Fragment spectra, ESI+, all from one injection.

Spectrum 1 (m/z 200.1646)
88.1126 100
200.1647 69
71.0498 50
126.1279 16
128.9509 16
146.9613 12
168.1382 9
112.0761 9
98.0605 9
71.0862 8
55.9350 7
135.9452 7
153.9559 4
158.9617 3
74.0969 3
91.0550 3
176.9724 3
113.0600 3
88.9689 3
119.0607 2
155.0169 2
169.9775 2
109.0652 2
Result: C11H22NO2+; most likely C11H21NO2 as [M+H]+. No structure assigned. RT 388 s.

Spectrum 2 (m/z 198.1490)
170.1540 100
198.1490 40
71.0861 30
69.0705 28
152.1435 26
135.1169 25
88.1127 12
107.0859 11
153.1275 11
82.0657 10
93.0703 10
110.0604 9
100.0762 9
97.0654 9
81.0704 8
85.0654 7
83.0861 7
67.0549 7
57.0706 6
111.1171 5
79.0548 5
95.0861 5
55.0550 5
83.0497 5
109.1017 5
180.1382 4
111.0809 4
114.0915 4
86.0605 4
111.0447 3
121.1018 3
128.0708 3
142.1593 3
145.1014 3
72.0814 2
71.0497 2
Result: The ion is C11H20NO2+. RT 404 s.

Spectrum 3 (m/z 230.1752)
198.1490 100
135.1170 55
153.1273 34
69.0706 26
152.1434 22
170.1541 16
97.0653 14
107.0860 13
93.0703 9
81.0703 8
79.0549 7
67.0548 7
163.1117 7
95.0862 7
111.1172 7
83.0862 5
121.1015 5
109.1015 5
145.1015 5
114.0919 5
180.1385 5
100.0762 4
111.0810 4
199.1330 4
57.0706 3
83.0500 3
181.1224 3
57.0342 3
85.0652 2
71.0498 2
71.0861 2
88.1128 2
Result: C12H24NO3+; most likely C12H23NO3 as [M+H]+. No structure assigned. Class: Fatty Acyls. RT 404 s.

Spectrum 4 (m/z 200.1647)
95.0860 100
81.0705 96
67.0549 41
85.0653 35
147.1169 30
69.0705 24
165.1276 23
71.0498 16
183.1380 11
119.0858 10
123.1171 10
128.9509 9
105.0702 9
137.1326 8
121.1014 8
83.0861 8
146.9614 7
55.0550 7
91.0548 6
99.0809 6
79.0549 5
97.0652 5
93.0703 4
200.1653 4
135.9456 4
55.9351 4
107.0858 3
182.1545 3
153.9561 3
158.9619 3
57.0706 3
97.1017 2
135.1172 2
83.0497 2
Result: Fragments: 147.1169 C11H15+, 95.0860 C7H11+, 85.0653 C5H9O+, 81.0705 C6H9+, 69.0705 C5H9+, 67.0549 C5H7+. The ion is C11H22NO2+. RT 417 s.

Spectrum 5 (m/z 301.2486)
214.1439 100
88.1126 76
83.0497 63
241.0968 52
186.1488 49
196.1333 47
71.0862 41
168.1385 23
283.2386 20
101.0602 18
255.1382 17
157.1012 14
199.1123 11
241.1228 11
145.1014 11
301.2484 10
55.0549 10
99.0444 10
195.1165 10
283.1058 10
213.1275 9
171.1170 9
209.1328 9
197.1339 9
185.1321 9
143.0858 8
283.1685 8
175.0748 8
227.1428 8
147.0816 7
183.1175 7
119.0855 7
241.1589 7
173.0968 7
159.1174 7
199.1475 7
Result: Main product ions: 214.1439 C11H20NO3+, 88.1126 C5H14N+, 83.0497 C5H7O+. C16H33N2O3+; most likely C16H32N2O3 as [M+H]+. No structure assigned. RT 418 s.

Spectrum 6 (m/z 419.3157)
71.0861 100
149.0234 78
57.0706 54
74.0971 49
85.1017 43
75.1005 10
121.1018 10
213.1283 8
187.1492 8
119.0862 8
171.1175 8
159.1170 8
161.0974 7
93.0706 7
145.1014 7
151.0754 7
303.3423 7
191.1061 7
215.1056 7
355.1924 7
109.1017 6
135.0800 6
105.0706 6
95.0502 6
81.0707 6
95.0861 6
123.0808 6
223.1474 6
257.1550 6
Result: C26H43O4+; most likely C26H42O4 as [M+H]+. No structure assigned. Class: Benzene and substituted derivatives. RT 437 s.
Structure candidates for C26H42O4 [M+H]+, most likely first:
- 0.30 Diisononyl phthalate, CC(C)CCCCCCOC(=O)c1ccccc1C(=O)OCCCCCCC(C)C
- 0.06 Bis(3,5,5-trimethylhexyl) phthalate, CC(CCOC(=O)c1ccccc1C(=O)OCCC(C)CC(C)(C)C)CC(C)(C)C
- 0.03 CC(C)CCCCCCCOC(=O)c1ccccc1C(=O)OCCCCCC(C)C
- 0.61 other

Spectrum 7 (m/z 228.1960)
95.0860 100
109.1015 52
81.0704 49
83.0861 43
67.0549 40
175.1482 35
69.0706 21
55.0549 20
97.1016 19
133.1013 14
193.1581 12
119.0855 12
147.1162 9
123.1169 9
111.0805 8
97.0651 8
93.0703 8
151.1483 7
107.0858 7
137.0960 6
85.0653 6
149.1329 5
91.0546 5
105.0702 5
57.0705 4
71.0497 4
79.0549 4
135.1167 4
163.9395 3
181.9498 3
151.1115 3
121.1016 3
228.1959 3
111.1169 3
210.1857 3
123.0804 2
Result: Peaks explained: 109.1015 C8H13+, 95.0860 C7H11+, 83.0861 C6H11+, 81.0704 C6H9+. The ion is C13H26NO2+. Class: Fatty Acyls. RT 438 s.

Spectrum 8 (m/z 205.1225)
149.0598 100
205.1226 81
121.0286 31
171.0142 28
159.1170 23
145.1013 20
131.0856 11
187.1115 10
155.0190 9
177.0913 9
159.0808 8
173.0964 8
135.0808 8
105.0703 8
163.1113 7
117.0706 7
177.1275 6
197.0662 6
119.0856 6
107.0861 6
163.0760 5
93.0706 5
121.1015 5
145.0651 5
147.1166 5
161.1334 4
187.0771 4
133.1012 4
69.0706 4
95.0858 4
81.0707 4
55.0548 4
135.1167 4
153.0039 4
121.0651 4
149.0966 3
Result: The ion is C13H17O2+. Possibly formed in the source. RT 442 s.

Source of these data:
Source given for the study: environmental samples
MS platform: Q Exactive HF
Preparation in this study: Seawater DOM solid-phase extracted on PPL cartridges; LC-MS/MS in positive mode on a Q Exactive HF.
Run details: material: seawater dissolved organic matter; method: LC-MS/MS positive mode, Q Exactive HF; setting: incubation experiment E1; extract: PPL solid-phase extraction
Project: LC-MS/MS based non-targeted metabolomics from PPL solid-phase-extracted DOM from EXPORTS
